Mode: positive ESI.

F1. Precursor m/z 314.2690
55.0551 (14, C4H7+), 56.0504 (13, C3H6N+), 67.0550 (27, C5H7+), 79.0549 (18, C6H7+), 81.0706 (20, C6H9+), 82.0658 (100, C5H8N+), 91.0548 (16, C7H7+), 93.0705 (19, C7H9+), 94.0657 (16, C6H8N+), 95.0860 (21, C7H11+), 98.9758 (19), 116.9861 (15), 156.1019 (18, C8H14NO2+), 266.2474 (15, C17H32NO+), 278.2474 (28, C18H32NO+), 290.9475 (12), 296.2582 (57, C18H34NO2+), 314.2689 (14, C18H36NO3+ (precursor))
ID: The ion is C18H36NO3+. Collision energy 27.5.

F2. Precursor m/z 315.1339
98.9758 (5), 164.0708 (4), 196.0759 (4, C13H10NO+), 242.0811 (100, C14H12NO3+), 243.0846 (5), 265.0610 (3), 270.0760 (33, C15H12NO4+), 298.1074 (30, C17H16NO4+), 315.1332 (24, C17H19N2O4+ (precursor))
ID: Likely formula C17H18N2O4 ([M+H]+, ion C17H19N2O4+). Collision energy 27.5.

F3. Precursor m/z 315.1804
67.0551 (25, C5H7+), 69.0344 (22, C4H5O+), 79.0550 (24, C6H7+), 81.0706 (41, C6H9+), 85.0291 (63, C4H5O2+), 91.0547 (31, C7H7+), 93.0704 (99, C7H9+), 95.0860 (40, C7H11+), 97.0290 (18, C5H5O2+), 105.0705 (32, C8H9+), 107.0859 (100, C8H11+), 119.0857 (21, C9H11+), 121.1013 (17, C9H13+), 135.1169 (73, C10H15+), 153.1274 (20, C10H17O+), 165.1274 (35, C11H17O+), 261.1490 (17, C16H21O3+), 279.1582 (20)
ID: Formula only (level 4): C16H26O6, [M+H]+. Collision energy 27.5.

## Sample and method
Study organism: Sagittaria trifolia
Mass spectrometer: Q Exactive
Project: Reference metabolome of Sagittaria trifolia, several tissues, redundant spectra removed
